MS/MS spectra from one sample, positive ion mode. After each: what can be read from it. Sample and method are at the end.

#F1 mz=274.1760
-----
* 72.0811 -> 40 (C4H10N+)
* 118.0863 -> 13 (C5H12NO2+)
* 129.1022 -> 100 (C6H13N2O+)
* 130.1060 -> 7
* 157.0973 -> 24 (C7H13N2O2+)
-----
C12H24N3O4+; most likely C12H23N3O4 as [M+H]+. No structure assigned. tR 0.8 min.
Structure candidates for C12H23N3O4 [M+H]+, most likely first: Gly-Val-Val, CC(C)C(NC(=O)C(NC(=O)CN)C(C)C)C(=O)O, p=45% | Val-Gly-Val, CC(C)C(N)C(=O)NCC(=O)NC(C(=O)O)C(C)C, p=5% | something else, p=50%

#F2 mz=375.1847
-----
* 72.0811 -> 48 (C4H10N+)
* 84.0445 -> 30 (C4H6NO+)
* 86.0965 -> 100 (C5H12N+)
* 87.0552 -> 22 (C3H7N2O+)
* 102.0549 -> 28 (C4H8NO2+)
* 132.1019 -> 27 (C6H14NO2+)
* 140.0681 -> 30
* 216.0982 -> 27 (C8H14N3O4+)
* 226.0827 -> 25 (C9H12N3O4+)
* 244.0926 -> 25 (C9H14N3O5+)
-----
C15H27N4O7+; most likely C15H26N4O7 as [M+H]+. No structure assigned. tR 0.8 min.

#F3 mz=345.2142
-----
* 70.0654 -> 48 (C4H8N+)
* 72.0811 -> 100 (C4H10N+)
* 86.0965 -> 70 (C5H12N+)
* 116.0706 -> 24 (C5H10NO2+)
* 118.0863 -> 42 (C5H12NO2+)
* 129.1021 -> 22 (C6H13N2O+)
* 182.1287 -> 38 (C9H16N3O+)
* 183.1126 -> 36 (C9H15N2O2+)
* 200.1396 -> 17 (C9H18N3O2+)
* 231.0976 -> 33 (C9H15N2O5+)
-----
C15H29N4O5+; most likely C15H28N4O5 as [M+H]+. No structure assigned. tR 0.8 min.

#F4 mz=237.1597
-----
* 72.0811 -> 56 (C4H10N+)
* 121.0648 -> 10 (C8H9O+)
* 149.0598 -> 41 (C9H9O2+ (loss of C4H12N2))
* 150.0633 -> 4
* 220.1335 -> 100 (C13H18NO2+ (loss of NH3))
* 221.1368 -> 16
* 237.1598 -> 62 (precursor)
-----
C13H21N2O2+; most likely C13H20N2O2 as [M+H]+. No structure assigned. Likely class: Benzene and substituted derivatives. tR 0.8 min.
Structure candidates for C13H20N2O2 [M+H]+, most likely first: N-(4-aminobutyl)-3-(2-hydroxyphenyl)propanamide, NCCCCNC(=O)CCc1ccccc1O, p=10% | N-(4-aminobutyl)-3-(4-hydroxyphenyl)propanimidic acid, NCCCCNC(=O)CCc1ccc(O)cc1, p=8% | NCCCCNC(=O)CCc1cccc(O)c1 (in silico), p=3% | something else, p=79%

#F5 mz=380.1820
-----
* 70.0655 -> 100 (C4H8N+)
* 72.0811 -> 26 (C4H10N+)
* 86.0965 -> 23 (C5H12N+)
* 120.0809 -> 51
* 136.0757 -> 31 (C8H10NO+)
* 171.1126 -> 11 (C8H15N2O2+)
* 217.1181 -> 58 (C9H17N2O4+)
* 234.1238 -> 16 (C12H16N3O2+)
* 279.1341 -> 11 (C14H19N2O4+)
* 380.1825 -> 19 (precursor)
-----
C18H26N3O6+; most likely C18H25N3O6 as [M+H]+. No structure assigned. tR 0.9 min.

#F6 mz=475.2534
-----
* 70.0655 -> 47 (C4H8N+)
* 72.0811 -> 100 (C4H10N+)
* 74.0603 -> 24 (C3H8NO+)
* 84.0446 -> 26 (C4H6NO+)
* 86.0966 -> 82 (C5H12N+)
* 101.0711 -> 26 (C4H9N2O+)
* 129.1025 -> 20 (C6H13N2O+)
* 143.1178 -> 19 (C7H15N2O+)
* 228.1336 -> 24 (C10H18N3O3+)
* 229.1185 -> 21
-----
C19H35N6O8+; most likely C19H34N6O8 as [M+H]+. No structure assigned. Likely class: Polypeptides. tR 0.9 min.
Structure candidates for C19H34N6O8 [M+H]+, most likely first: CC(C)CC(NC(=O)C(NC(=O)C(CC(N)=O)NC(=O)C(N)CCC(N)=O)C(C)O)C(=O)O (in silico), p=9% | CCC(C)C(NC(=O)C(NC(=O)C(CC(N)=O)NC(=O)C(N)CCC(N)=O)C(C)O)C(=O)O (in silico), p=4% | something else, p=87%

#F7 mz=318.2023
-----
* 72.0811 -> 20 (C4H10N+)
* 86.0966 -> 51 (C5H12N+)
* 101.0710 -> 16 (C4H9N2O+)
* 132.1019 -> 38 (C6H14NO2+)
* 141.0659 -> 29 (C6H9N2O2+)
* 143.1180 -> 11 (C7H15N2O+)
* 159.0766 -> 47 (C6H11N2O3+)
* 173.1286 -> 100 (C8H17N2O2+)
* 187.0716 -> 23 (C7H11N2O4+)
* 201.1234 -> 29 (C9H17N2O3+)
-----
C14H28N3O5+; most likely C14H27N3O5 as [M+H]+. No structure assigned. tR 0.9 min.
Structure candidates for C14H27N3O5 [M+H]+, most likely first: Thr-Val-Val, CC(C)C(NC(=O)C(NC(=O)C(N)C(C)O)C(C)C)C(=O)O, p=15% | Ser-Leu-Val, CC(C)CC(NC(=O)C(N)CO)C(=O)NC(C(=O)O)C(C)C, p=3% | something else, p=82%

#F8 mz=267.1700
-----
* 72.0811 -> 78 (C4H10N+)
* 86.0966 -> 10 (C5H12N+)
* 112.0870 -> 7
* 120.0809 -> 22
* 136.0755 -> 19 (C8H10NO+)
* 137.0598 -> 55 (C8H9O2+)
* 179.0702 -> 21 (C10H11O3+ (loss of C4H12N2))
* 250.1438 -> 100 (C14H20NO3+ (loss of NH3))
* 251.1471 -> 19
* 267.1699 -> 69 (precursor)
-----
Composition C14H23N2O3+; not identified further. Likely class: Phenols. tR 0.9 min.

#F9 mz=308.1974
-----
* 72.0811 -> 4 (C4H10N+)
* 84.0808 -> 3 (C5H10N+)
* 86.0966 -> 9 (C5H12N+)
* 137.1073 -> 14 (C8H13N2+)
* 221.1646 -> 5 (C13H21N2O+ (loss of C3H5NO2))
* 264.2066 -> 10 (C15H26N3O+ (loss of CO2))
* 266.1866 -> 7 (C14H24N3O2+ (loss of C2H2O))
* 272.1488 -> 6
* 290.1591 -> 8
* 308.1963 -> 100 (precursor)
-----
Composition C16H26N3O3+; not identified further. tR 0.9 min.

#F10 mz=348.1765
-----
* 74.0604 -> 39 (C3H8NO+)
* 86.0350 -> 31
* 86.0966 -> 100 (C5H12N+)
* 126.0549 -> 37 (C6H8NO2+)
* 132.1020 -> 61 (C6H14NO2+)
* 144.0656 -> 43 (C6H10NO3+)
* 154.0499 -> 27 (C7H8NO3+)
* 171.0766 -> 47 (C7H11N2O3+)
* 189.0871 -> 99 (C7H13N2O4+)
* 217.0821 -> 78 (C8H13N2O5+)
-----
C14H26N3O7+; most likely C14H25N3O7 as [M+H]+. No structure assigned. tR 0.9 min.

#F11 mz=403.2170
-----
* 70.0655 -> 27 (C4H8N+)
* 72.0811 -> 75 (C4H10N+)
* 86.0966 -> 100 (C5H12N+)
* 134.0965 -> 27 (C9H12N+)
* 157.1336 -> 21 (C8H17N2O+)
* 173.0924 -> 24 (C7H13N2O3+)
* 189.1237 -> 20 (C8H17N2O3+)
* 197.1285 -> 20 (C10H17N2O2+)
* 201.0869 -> 35 (C8H13N2O4+)
* 203.1391 -> 21 (C9H19N2O3+)
-----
C17H31N4O7+; most likely C17H30N4O7 as [M+H]+. No structure assigned. tR 0.9 min.

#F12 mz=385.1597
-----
* 70.0655 -> 33 (C4H8N+)
* 86.0964 -> 25 (C5H12N+)
* 108.0444 -> 18 (C6H6NO+)
* 110.0713 -> 21
* 120.0807 -> 21
* 166.0864 -> 19 (C9H12NO2+)
* 223.1081 -> 16 (C11H15N2O3+)
* 255.1125 -> 18 (C15H15N2O2+)
* 301.1179 -> 100 (C16H17N2O4+ (loss of CH8O4))
* 302.1204 -> 19
-----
C17H25N2O8+; most likely C17H24N2O8 as [M+H]+. No structure assigned. Likely class: Carboxylic acids and derivatives. tR 0.9 min.
Structure candidates for C17H24N2O8 [M+H]+, most likely first: O=C(CNCC(=O)C(O)C(O)C(O)CO)NC(Cc1ccccc1)C(=O)O (in silico), p=9% | O=C(CNCC1(O)OC(CO)C(O)C1O)NC(Cc1ccccc1)C(=O)O (in silico), p=6% | something else, p=85%

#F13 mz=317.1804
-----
* 72.0811 -> 21 (C4H10N+)
* 86.0966 -> 56 (C5H12N+)
* 101.0710 -> 12 (C4H9N2O+)
* 132.1019 -> 35 (C6H14NO2+)
* 141.0658 -> 30 (C6H9N2O2+)
* 143.1180 -> 12 (C7H15N2O+)
* 159.0766 -> 45 (C6H11N2O3+)
* 173.1286 -> 100 (C8H17N2O2+)
* 187.0715 -> 28 (C7H11N2O4+)
* 201.1233 -> 33 (C9H17N2O3+)
-----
C13H25N4O5+; most likely C13H24N4O5 as [M+H]+. No structure assigned. tR 0.9 min.
Structure candidates for C13H24N4O5 [M+H]+, most likely first: Gln-Gly-Leu, CC(C)CC(NC(=O)CNC(=O)C(N)CCC(N)=O)C(=O)O, p=5% | Gln-Gly-Ile, CCC(C)C(NC(=O)CNC(=O)C(N)CCC(N)=O)C(=O)O, p=5% | something else, p=90%

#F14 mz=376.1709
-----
* 72.0811 -> 30 (C4H10N+)
* 84.0445 -> 39 (C4H6NO+)
* 86.0966 -> 100 (C5H12N+)
* 102.0551 -> 36 (C4H8NO2+)
* 132.1018 -> 35 (C6H14NO2+)
* 140.0684 -> 22
* 181.0610 -> 39 (C8H9N2O3+)
* 199.0714 -> 20 (C8H11N2O4+)
* 217.0822 -> 64 (C8H13N2O5+)
* 245.0769 -> 36 (C9H13N2O6+)
-----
C15H26N3O8+; most likely C15H25N3O8 as [M+H]+. No structure assigned. Likely class: Polypeptides. tR 0.9 min.
Structure candidates for C15H25N3O8 [M+H]+, most likely first: Asp-Glu-Leu, CC(C)CC(NC(=O)C(CCC(=O)O)NC(=O)C(N)CC(=O)O)C(=O)O, p=10% | Asp-Glu-Ile, CCC(C)C(NC(=O)C(CCC(=O)O)NC(=O)C(N)CC(=O)O)C(=O)O, p=7% | Glu-Asp-Ile, CCC(C)C(NC(=O)C(CC(=O)O)NC(=O)C(N)CCC(=O)O)C(=O)O, p=4% | something else, p=79%

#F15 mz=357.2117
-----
* 70.0655 -> 100 (C4H8N+)
* 84.0445 -> 15 (C4H6NO+)
* 86.0966 -> 89 (C5H12N+)
* 110.0714 -> 14 (C5H8N3+)
* 132.1020 -> 27 (C6H14NO2+)
* 181.0969 -> 28 (C9H13N2O2+)
* 208.1077 -> 14 (C10H14N3O2+)
* 209.0928 -> 21 (C10H13N2O3+)
* 245.1131 -> 50 (C10H17N2O5+)
* 339.2039 -> 22 (C16H27N4O4+ (loss of H2O))
-----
C16H29N4O5+; most likely C16H28N4O5 as [M+H]+. No structure assigned. tR 1.0 min.

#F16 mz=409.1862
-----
* 70.0654 -> 5 (C4H8N+)
* 86.0965 -> 6 (C5H12N+)
* 136.0758 -> 10 (C8H10NO+)
* 146.0601 -> 18 (C9H8NO+)
* 188.0706 -> 100 (C11H10NO2+)
* 189.0739 -> 13
* 205.0973 -> 32 (C11H13N2O2+)
-----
Composition C22H25N4O4+; not identified further. tR 1.0 min.
Structure candidates for C11H12N2O2 [2M+H]+, most likely first: Tryptophan, NC(Cc1c[nH]c2ccccc12)C(=O)O, p=30% | something else, p=70%

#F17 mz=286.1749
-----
* 70.0655 -> 81 (C4H8N+)
* 72.0811 -> 8 (C4H10N+)
* 86.0966 -> 17 (C5H12N+)
* 116.0707 -> 9 (C5H10NO2+)
* 127.0866 -> 100 (C6H11N2O+)
* 136.0759 -> 7
* 155.0816 -> 62 (C7H11N2O2+)
* 156.0860 -> 7
* 229.1548 -> 19 (C11H21N2O3+ (loss of C2H3NO))
* 286.1759 -> 10 (precursor)
-----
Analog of diprotin A (CCC(C)C(N)C(=O)N1CCCC1C(=O)NC(C(=O)O)C(C)CC); mass difference -56.0626, -C4H8. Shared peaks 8, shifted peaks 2. Ion C13H24N3O4+, neutral C13H23N3O4. The link is tentative. tR 1.0 min.

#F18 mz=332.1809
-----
* 72.0811 -> 51 (C4H10N+)
* 86.0965 -> 97 (C5H12N+)
* 132.1019 -> 25 (C6H14NO2+)
* 149.0597 -> 25 (C9H9O2+)
* 155.0816 -> 16 (C7H11N2O2+)
* 173.0921 -> 25 (C7H13N2O3+)
* 185.1649 -> 16 (C10H21N2O+)
* 187.1077 -> 100 (C8H15N2O3+)
* 201.0870 -> 15 (C8H13N2O4+)
* 215.1028 -> 19 (C9H15N2O4+)
-----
C14H26N3O6+; most likely C14H25N3O6 as [M+H]+. No structure assigned. tR 1.0 min.

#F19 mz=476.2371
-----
* 70.0657 -> 30 (C4H8N+)
* 72.0812 -> 40 (C4H10N+)
* 74.0602 -> 27 (C3H8NO+)
* 84.0446 -> 27 (C4H6NO+)
* 86.0965 -> 100 (C5H12N+)
* 102.0552 -> 35 (C4H8NO2+)
* 132.1019 -> 59 (C6H14NO2+)
* 145.0607 -> 33 (C5H9N2O3+)
* 173.0918 -> 68 (C7H13N2O3+)
* 201.0872 -> 45 (C8H13N2O4+)
-----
C19H34N5O9+; most likely C19H33N5O9 as [M+H]+. No structure assigned. Likely class: Polypeptides. tR 1.0 min.

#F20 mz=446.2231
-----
* 70.0655 -> 50 (C4H8N+)
* 72.0811 -> 65 (C4H10N+)
* 86.0965 -> 100 (C5H12N+)
* 102.0548 -> 21 (C4H8NO2+)
* 143.1180 -> 29 (C7H15N2O+)
* 200.1394 -> 19 (C9H18N3O2+)
* 201.1237 -> 23 (C9H17N2O3+)
* 230.0776 -> 20 (C8H12N3O5+)
* 261.0540 -> 49
* 393.1920 -> 19
-----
Composition C18H32N5O8+; not identified further. Another ion of the same compound would help confirm this. tR 1.0 min.

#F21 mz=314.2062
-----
* 70.0655 -> 12 (C4H8N+)
* 72.0811 -> 20 (C4H10N+)
* 86.0966 -> 10 (C5H12N+)
* 105.0334 -> 11 (C7H5O+)
* 110.0714 -> 50 (C5H8N3+)
* 116.0706 -> 24 (C5H10NO2+)
* 149.0598 -> 62 (C9H9O2+)
* 156.0768 -> 21 (C6H10N3O2+)
* 268.2018 -> 29 (C14H26N3O2+ (loss of CH2O2))
* 314.2067 -> 100 (precursor)
-----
C15H28N3O4+; most likely C15H27N3O4 as [M+H]+. No structure assigned. tR 1.1 min.
Structure candidates for C15H27N3O4 [M+H]+, most likely first: Val-Val-Pro, CC(C)C(N)C(=O)NC(C(=O)N1CCCC1C(=O)O)C(C)C, p=28% | something else, p=72%

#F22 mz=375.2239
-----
* 72.0811 -> 100 (C4H10N+)
* 84.0445 -> 11 (C4H6NO+)
* 86.0965 -> 34 (C5H12N+)
* 132.1021 -> 13 (C6H14NO2+)
* 159.0767 -> 11 (C6H11N2O3+)
* 181.0606 -> 13 (C8H9N2O3+)
* 217.0820 -> 26 (C8H13N2O5+)
* 217.1543 -> 15 (C10H21N2O3+)
* 240.1341 -> 17 (C11H18N3O3+)
* 245.0764 -> 15 (C9H13N2O6+)
-----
C16H31N4O6+; most likely C16H30N4O6 as [M+H]+. No structure assigned. tR 1.1 min.

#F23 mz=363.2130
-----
* 72.0811 -> 20 (C4H10N+)
* 86.0966 -> 34 (C5H12N+)
* 150.0916 -> 16 (C9H12NO+)
* 164.1070 -> 28 (C10H14NO+)
* 166.1228 -> 12 (C10H16NO+)
* 186.1123 -> 17 (C9H16NO3+)
* 200.1281 -> 35 (C10H18NO3+)
* 203.1025 -> 15 (C8H15N2O4+)
* 309.1803 -> 100 (C16H25N2O4+ (loss of 3 H2O))
* 310.1835 -> 20
-----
C16H31N2O7+; most likely C16H30N2O7 as [M+H]+. No structure assigned. tR 1.1 min.

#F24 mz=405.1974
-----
* 72.0812 -> 99 (C4H10N+)
* 74.0603 -> 51 (C3H8NO+)
* 86.0966 -> 100 (C5H12N+)
* 132.1019 -> 40 (C6H14NO2+)
* 143.1177 -> 27 (C7H15N2O+)
* 173.1289 -> 35 (C8H17N2O2+)
* 187.1441 -> 49 (C9H19N2O2+)
* 189.0871 -> 14 (C7H13N2O4+)
* 191.1024 -> 15 (C7H15N2O4+)
* 217.0823 -> 33 (C8H13N2O5+)
-----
C16H29N4O8+; most likely C16H28N4O8 as [M+H]+. No structure assigned. tR 1.1 min.

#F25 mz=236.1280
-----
* 70.0655 -> 48 (C4H8N+)
* 72.0811 -> 28 (C4H10N+)
* 84.0811 -> 39 (C5H10N+)
* 86.0965 -> 47 (C5H12N+)
* 120.0808 -> 78
* 166.0864 -> 100 (C9H12NO2+ (loss of C4H6O))
* 183.9123 -> 24
* 190.1225 -> 65 (C12H16NO+ (loss of CH2O2))
* 213.9232 -> 70
* 236.1279 -> 67 (precursor)
-----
C13H18NO3+; most likely C13H17NO3 as [M+H]+. No structure assigned. tR 1.1 min.

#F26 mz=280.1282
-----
* 70.0654 -> 20 (C4H8N+)
* 72.0812 -> 25 (C4H10N+)
* 84.0810 -> 21 (C5H10N+)
* 86.0966 -> 41 (C5H12N+)
* 87.0554 -> 15 (C3H7N2O+)
* 120.0809 -> 100
* 124.0871 -> 16 (C6H10N3+)
* 149.0231 -> 20 (C8H5O3+)
* 166.0866 -> 49 (C9H12NO2+)
* 204.0438 -> 23
-----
C13H18N3O4+; most likely C13H17N3O4 as [M+H]+. No structure assigned. Likely class: Carboxylic acids and derivatives. tR 1.1 min.
Structure candidates for C13H17N3O4 [M+H]+, most likely first: Gly-Gly-Phe, NCC(=O)NCC(=O)NC(Cc1ccccc1)C(=O)O, p=24% | something else, p=76%

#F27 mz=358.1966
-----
* 70.0655 -> 45 (C4H8N+)
* 72.0812 -> 9 (C4H10N+)
* 86.0966 -> 100 (C5H12N+)
* 116.0704 -> 8 (C5H10NO2+)
* 132.1018 -> 24 (C6H14NO2+)
* 133.0609 -> 18 (C4H9N2O3+)
* 181.0971 -> 26 (C9H13N2O2+)
* 199.1804 -> 33 (C11H23N2O+)
* 209.0922 -> 21 (C10H13N2O3+)
* 227.1756 -> 13 (C12H23N2O2+)
-----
C16H28N3O6+; most likely C16H27N3O6 as [M+H]+. No structure assigned. Likely class: Carboxylic acids and derivatives. tR 1.1 min.
Structure candidates for C16H27N3O6 [M+H]+, most likely first: Pro-Glu-Ile, CCC(C)C(NC(=O)C(CCC(=O)O)NC(=O)C1CCCN1)C(=O)O, p=12% | Glu-Ile-Pro, CCC(C)C(NC(=O)C(N)CCC(=O)O)C(=O)N1CCCC1C(=O)O, p=3% | something else, p=85%

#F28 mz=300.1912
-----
* 70.0655 -> 100 (C4H8N+)
* 72.0811 -> 6 (C4H10N+)
* 84.0810 -> 6 (C5H10N+)
* 86.0966 -> 24 (C5H12N+)
* 116.0703 -> 11 (C5H10NO2+)
* 141.1022 -> 41 (C7H13N2O+)
* 169.0973 -> 32 (C8H13N2O2+)
* 229.1545 -> 74 (C11H21N2O3+ (loss of C3H5NO))
* 230.1585 -> 9
* 300.1914 -> 14 (precursor)
-----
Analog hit: diprotin A | CCC(C)C(N)C(=O)N1CCCC1C(=O)NC(C(=O)O)C(C)CC | [M+H]+ | delta -42.0470 | -C3H6. 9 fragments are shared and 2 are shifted. So [M+H]+ of C14H25N3O4. tR 1.2 min.

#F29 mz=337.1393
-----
* 72.0811 -> 29 (C4H10N+)
* 132.0808 -> 24 (C9H10N+)
* 146.0601 -> 46 (C9H8NO+)
* 156.0810 -> 30 (C11H10N+)
* 188.0551 -> 28 (C7H10NO5+)
* 188.0707 -> 100 (C11H10NO2+)
* 229.0973 -> 95 (C13H13N2O2+)
* 301.1176 -> 27 (C16H17N2O4+ (loss of 2 H2O))
* 302.1006 -> 53 (C16H16NO5+ (loss of H2O + NH3))
* 319.1284 -> 26 (C16H19N2O5+ (loss of H2O))
-----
C16H21N2O6+; most likely C16H20N2O6 as [M+H]+. No structure assigned. tR 1.2 min.

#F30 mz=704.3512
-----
* 70.0655 -> 37 (C4H8N+)
* 74.0602 -> 26 (C3H8NO+)
* 84.0445 -> 29 (C4H6NO+)
* 126.0550 -> 80 (C6H8NO2+)
* 173.0923 -> 100 (C7H13N2O3+)
* 200.1399 -> 28 (C9H18N3O2+)
* 204.0865 -> 27 (C8H14NO5+)
* 228.1351 -> 48 (C10H18N3O3+)
* 274.1389 -> 42 (C11H20N3O5+)
* 329.1807 -> 23
-----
C29H50N7O13+; most likely C29H49N7O13 as [M+H]+. No structure assigned. Likely class: Carboxylic acids and derivatives. tR 1.2 min.

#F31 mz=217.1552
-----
* 70.0655 -> 5 (C4H8N+)
* 72.0811 -> 13 (C4H10N+)
* 86.0966 -> 100 (C5H12N+)
* 87.0999 -> 6
* 104.0707 -> 7 (C4H10NO2+)
* 154.1226 -> 12 (C9H16NO+ (loss of CH5NO2))
* 155.0701 -> 6
* 157.0264 -> 5
* 172.1332 -> 14 (C9H18NO2+ (loss of CH3NO))
* 194.9436 -> 23
-----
C10H21N2O3+; most likely C10H20N2O3 as [M+H]+. No structure assigned. Likely class: Carboxylic acids and derivatives. tR 1.2 min.

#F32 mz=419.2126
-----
* 70.0657 -> 53 (C4H8N+)
* 72.0812 -> 45 (C4H10N+)
* 74.0604 -> 43 (C3H8NO+)
* 84.0445 -> 29 (C4H6NO+)
* 86.0966 -> 100 (C5H12N+)
* 102.0550 -> 42 (C4H8NO2+)
* 131.0814 -> 25 (C5H11N2O2+)
* 132.1019 -> 42 (C6H14NO2+)
* 141.0659 -> 30 (C6H9N2O2+)
* 197.1284 -> 27 (C10H17N2O2+)
-----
C17H31N4O8+; most likely C17H30N4O8 as [M+H]+. No structure assigned. tR 1.3 min.

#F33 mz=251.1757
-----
* 69.0703 -> 8 (C5H9+)
* 70.0653 -> 7 (C4H8N+)
* 84.0809 -> 6 (C5H10N+)
* 86.0966 -> 100 (C5H12N+)
* 103.1229 -> 7 (C5H15N2+)
* 104.1071 -> 17 (C5H14NO+)
* 121.0648 -> 7 (C8H9O+)
* 149.0601 -> 16 (C9H9O2+)
* 234.1486 -> 22 (C14H20NO2+ (loss of NH3))
* 251.1755 -> 81 (precursor)
-----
C14H23N2O2+; most likely C14H22N2O2 as [M+H]+. No structure assigned. tR 1.3 min.
Structure candidates for C14H22N2O2 [M+H]+, most likely first: NCCCCCNC(=O)CCc1ccccc1O (in silico), p=6% | NCCCCCNC(=O)CCc1ccc(O)cc1 (in silico), p=5% | something else, p=89%

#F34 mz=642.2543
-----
* 70.0655 -> 56 (C4H8N+)
* 110.0714 -> 42 (C5H8N3+)
* 156.0769 -> 100 (C6H10N3O2+)
* 157.0803 -> 5
* 235.1190 -> 55
* 236.1220 -> 6
* 247.1087 -> 7 (C13H15N2O3+)
* 253.1296 -> 43
* 254.1304 -> 5
* 409.2240 -> 5
-----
C29H36N7O10+; most likely C29H35N7O10 as [M+H]+. No structure assigned. Likely class: Polypeptides. tR 1.4 min.
Structure candidates for C29H35N7O10 [M+H]+, most likely first: O=C(O)CC(NC(=O)C(Cc1ccc(O)cc1)NC(=O)C1CCC(=O)N1)C(=O)N1CCCC1C(=O)NC(Cc1cnc[nH]1)C(=O)O (in silico), p=15% | O=C(O)CC(NC(=O)C1CCC(=O)N1)C(=O)NC(Cc1ccc(O)cc1)C(=O)N1CCCC1C(=O)NC(Cc1cnc[nH]1)C(=O)O (in silico), p=8% | something else, p=77%

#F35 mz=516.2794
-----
* 70.0655 -> 61 (C4H8N+)
* 72.0811 -> 100 (C4H10N+)
* 86.0966 -> 81 (C5H12N+)
* 87.0555 -> 21 (C3H7N2O+)
* 130.0655 -> 19 (C9H8N+)
* 133.0609 -> 18 (C4H9N2O3+)
* 172.0719 -> 37 (C6H10N3O3+)
* 187.1076 -> 45 (C8H15N2O3+)
* 246.1449 -> 24
* 271.1399 -> 43
-----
C21H38N7O8+; most likely C21H37N7O8 as [M+H]+. No structure assigned. tR 1.4 min.

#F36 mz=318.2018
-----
* 70.0654 -> 20 (C4H8N+)
* 72.0811 -> 100 (C4H10N+)
* 74.0604 -> 35 (C3H8NO+)
* 84.0810 -> 12 (C5H10N+)
* 86.0966 -> 33 (C5H12N+)
* 118.0863 -> 11 (C5H12NO2+)
* 128.1071 -> 30 (C7H14NO+)
* 173.1287 -> 59 (C8H17N2O2+)
* 201.1234 -> 57 (C9H17N2O3+)
* 219.1343 -> 43 (C9H19N2O4+ (loss of C5H9NO))
-----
C14H28N3O5+; most likely C14H27N3O5 as [M+H]+. No structure assigned. tR 1.4 min.
Structure candidates for C14H27N3O5 [M+H]+, most likely first: Val-Thr-Val, CC(C)C(N)C(=O)NC(C(=O)NC(C(=O)O)C(C)C)C(C)O, p=49% | something else, p=51%

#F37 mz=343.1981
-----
* 70.0655 -> 100 (C4H8N+)
* 72.0812 -> 12 (C4H10N+)
* 86.0965 -> 40 (C5H12N+)
* 105.0336 -> 15 (C7H5O+)
* 116.0707 -> 14 (C5H10NO2+)
* 163.0756 -> 28 (C10H11O2+)
* 200.1396 -> 17 (C9H18N3O2+)
* 212.1036 -> 12 (C9H14N3O3+)
* 229.1549 -> 25 (C11H21N2O3+)
* 309.1436 -> 18
-----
C15H27N4O5+; most likely C15H26N4O5 as [M+H]+. No structure assigned. tR 1.4 min.
Structure candidates for C15H26N4O5 [M+H]+, most likely first: Asn-Ile-Pro, CCC(C)C(NC(=O)C(N)CC(N)=O)C(=O)N1CCCC1C(=O)O, p=12% | Asn-Leu-Pro, CC(C)CC(NC(=O)C(N)CC(N)=O)C(=O)N1CCCC1C(=O)O, p=5% | something else, p=83%

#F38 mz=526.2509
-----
* 60.0449 -> 19 (C2H6NO+)
* 72.0811 -> 18 (C4H10N+)
* 86.0965 -> 100 (C5H12N+)
* 136.0757 -> 88 (C8H10NO+)
* 165.0552 -> 19 (C9H9O3+)
* 182.0812 -> 84 (C9H12NO3+)
* 183.1127 -> 24 (C9H15N2O2+)
* 239.1026 -> 27 (C11H15N2O4+)
* 270.1449 -> 15 (C12H20N3O4+)
* 326.1339 -> 21 (C14H20N3O6+)
-----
C23H36N5O9+; most likely C23H35N5O9 as [M+H]+. No structure assigned. Likely class: Polypeptides. tR 1.5 min.
Structure candidates for C23H35N5O9 [M+H]+, most likely first: CC(C)CC(N)C(=O)NC(CO)C(=O)NC(CO)C(=O)NCC(=O)NC(Cc1ccc(O)cc1)C(=O)O (in silico), p=21% | something else, p=79%

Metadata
Sample origin: Mus musculus
Acquired on: Q Exactive
Method: C18 UHPLC, Q Exactive, positive mode
Strain: C57BL/6N
Material: feces
Data set: Mouse Sleep Disruption Study and Intervation
